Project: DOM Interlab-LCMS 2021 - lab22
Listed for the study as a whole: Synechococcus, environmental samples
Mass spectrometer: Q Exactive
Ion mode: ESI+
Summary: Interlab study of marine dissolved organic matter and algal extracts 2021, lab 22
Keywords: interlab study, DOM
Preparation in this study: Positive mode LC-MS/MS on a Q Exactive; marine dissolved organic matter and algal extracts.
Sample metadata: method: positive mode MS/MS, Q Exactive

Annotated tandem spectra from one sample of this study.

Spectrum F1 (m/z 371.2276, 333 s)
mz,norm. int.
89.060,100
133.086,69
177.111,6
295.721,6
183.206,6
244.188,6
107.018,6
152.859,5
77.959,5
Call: Octaethylene glycol, OCCOCCOCCOCCOCCOCCOCCOCCO; C16H34O9, [M+H]+. No standard was run. Likely class: Organooxygen compounds.
Annotated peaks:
m/z 177.111 C8H17O4+ (*CCOCCOCCOCCO)
m/z 133.086 C6H13O3+ (*CCOCCOCCO)
m/z 89.060 C4H9O2+ (*CCOCCO)
Structure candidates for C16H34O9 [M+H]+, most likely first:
0.90 Octaethylene glycol, OCCOCCOCCOCCOCCOCCOCCOCCO
0.10 none of these

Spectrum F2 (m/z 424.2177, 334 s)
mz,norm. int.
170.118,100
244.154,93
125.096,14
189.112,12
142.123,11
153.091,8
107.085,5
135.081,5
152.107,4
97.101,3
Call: The ion is C18H34NO10+. Likely class: Fatty Acyls.
Annotated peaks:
m/z 244.154 C12H22NO4+ (C6H12O6 lost)
m/z 189.112 C9H17O4+
m/z 170.118 C9H16NO2+
m/z 153.091 C9H13O2+
m/z 152.107 C9H14NO+
m/z 142.123 C8H16NO+
m/z 135.081 C9H11O+
m/z 125.096 C8H13O+
m/z 107.085 C8H11+

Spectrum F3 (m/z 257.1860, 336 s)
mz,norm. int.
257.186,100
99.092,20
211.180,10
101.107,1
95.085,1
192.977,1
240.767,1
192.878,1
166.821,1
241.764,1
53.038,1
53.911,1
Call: The ion is C13H25N2O3+. Likely class: Carboxylic acids and derivatives.
Annotated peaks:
m/z 257.186 C13H25N2O3+ precursor
m/z 211.180 C12H23N2O+ (CH2O2 lost)
m/z 101.107 C5H13N2+ (C8H12O3 lost)
m/z 99.092 C5H11N2+ (C8H14O3 lost)
m/z 95.085 C7H11+ (C6H14N2O3 lost)

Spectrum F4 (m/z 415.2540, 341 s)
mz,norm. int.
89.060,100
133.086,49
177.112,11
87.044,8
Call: Nonaethylene glycol, OCCOCCOCCOCCOCCOCCOCCOCCOCCO; C18H38O10, [M+H]+. No standard was run. Likely class: Organooxygen compounds.
Annotated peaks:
m/z 177.112 C8H17O4+ (*CCOCCOCCOCCO)
m/z 133.086 C6H13O3+ (*CCOCCOCCO)
m/z 89.060 C4H9O2+ (*CCOCCO)
m/z 87.044 C4H7O2+
Structure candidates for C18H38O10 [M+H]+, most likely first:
0.91 Nonaethylene glycol, OCCOCCOCCOCCOCCOCCOCCOCCOCCO
0.09 none of these

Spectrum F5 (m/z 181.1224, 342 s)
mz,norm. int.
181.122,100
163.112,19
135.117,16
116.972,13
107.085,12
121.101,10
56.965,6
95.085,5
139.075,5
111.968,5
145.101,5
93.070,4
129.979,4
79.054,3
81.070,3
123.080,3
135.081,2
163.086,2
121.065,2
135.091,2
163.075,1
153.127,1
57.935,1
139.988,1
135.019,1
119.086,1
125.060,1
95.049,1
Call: The ion is C11H17O2+. Likely class: Benzofurans.
Annotated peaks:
m/z 181.122 C11H17O2+ precursor
m/z 163.112 C11H15O+ (H2O lost)
m/z 153.127 C10H17O+ (CO lost)
m/z 145.101 C11H13+ (2 H2O lost)
m/z 139.075 C8H11O2+ (C3H6 lost)
m/z 135.117 C10H15+ (CH2O2 lost)
m/z 135.081 C9H11O+ (C2H6O lost)
m/z 125.060 C7H9O2+ (C4H8 lost)
m/z 123.080 C8H11O+ (C3H6O lost)
m/z 121.101 C9H13+ (C2H4O2 lost)
m/z 121.065 C8H9O+ (C3H8O lost)
m/z 119.086 C9H11+ (C2H6O2 lost)
m/z 107.085 C8H11+ (C3H6O2 lost)
m/z 95.085 C7H11+ (C4H6O2 lost)
m/z 95.049 C6H7O+ (C5H10O lost)
m/z 93.070 C7H9+ (C4H8O2 lost)
m/z 81.070 C6H9+ (C5H8O2 lost)
m/z 79.054 C6H7+ (C5H10O2 lost)

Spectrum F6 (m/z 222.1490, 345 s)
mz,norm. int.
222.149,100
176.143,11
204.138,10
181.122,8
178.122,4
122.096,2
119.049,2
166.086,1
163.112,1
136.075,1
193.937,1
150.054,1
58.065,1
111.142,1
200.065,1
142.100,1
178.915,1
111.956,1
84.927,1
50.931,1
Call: The ion is C13H20NO2+.
Annotated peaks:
m/z 222.149 C13H20NO2+ precursor
m/z 204.138 C13H18NO+ (H2O lost)
m/z 181.122 C11H17O2+ (C2H3N lost)
m/z 178.122 C11H16NO+ (C2H4O lost)
m/z 176.143 C12H18N+ (CH2O2 lost)
m/z 166.086 C9H12NO2+ (C4H8 lost)
m/z 163.112 C11H15O+ (C2H5NO lost)
m/z 150.054 C8H8NO2+ (C5H12 lost)
m/z 136.075 C8H10NO+ (C5H10O lost)
m/z 122.096 C8H12N+ (C5H8O2 lost)
m/z 119.049 C8H7O+ (C5H13NO lost)
m/z 58.065 C3H8N+ (C10H12O2 lost)

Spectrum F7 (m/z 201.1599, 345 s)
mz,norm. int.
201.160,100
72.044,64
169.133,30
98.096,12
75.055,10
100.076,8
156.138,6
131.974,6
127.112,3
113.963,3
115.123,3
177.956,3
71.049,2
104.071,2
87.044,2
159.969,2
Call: C10H21N2O2+; most likely C10H20N2O2 as [M+H]+. No structure assigned.
Annotated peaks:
m/z 201.160 C10H21N2O2+ precursor
m/z 169.133 C9H17N2O+ (CH4O lost)
m/z 156.138 C9H18NO+ (CH3NO lost)
m/z 127.112 C8H15O+ (C2H6N2O lost)
m/z 115.123 C6H15N2+ (C4H6O2 lost)
m/z 100.076 C5H10NO+ (C5H11NO lost)
m/z 98.096 C6H12N+ (C4H9NO2 lost)
m/z 75.055 C2H7N2O+ (C8H14O lost)
m/z 72.044 C3H6NO+ (C7H15NO lost)

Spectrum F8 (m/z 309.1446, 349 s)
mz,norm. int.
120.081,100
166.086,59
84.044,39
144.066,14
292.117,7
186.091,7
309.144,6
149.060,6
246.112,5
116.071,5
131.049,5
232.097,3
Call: C15H21N2O5+; most likely C15H20N2O5 as [M+H]+. No structure assigned. Likely class: Carboxylic acids and derivatives.
Annotated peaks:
m/z 309.144 C15H21N2O5+ precursor
m/z 292.117 C15H18NO5+ (NH3 lost)
m/z 246.112 C14H16NO3+ (CH5NO2 lost)
m/z 186.091 C12H12NO+ (C3H9NO4 lost)
m/z 166.086 C9H12NO2+ (C6H9NO3 lost)
m/z 149.060 C9H9O2+ (C6H12N2O3 lost)
m/z 144.066 C6H10NO3+ (C9H11NO2 lost)
m/z 131.049 C9H7O+ (C6H14N2O4 lost)
m/z 120.081 C8H10N+ (C7H11NO5 lost)
m/z 116.071 C5H10NO2+ (C10H11NO3 lost)
m/z 84.044 C4H6NO+
Structure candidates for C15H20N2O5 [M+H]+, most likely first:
0.16 COC(=O)C(N)CCC(=O)NC(Cc1ccccc1)C(=O)O (in silico)
0.84 none of these
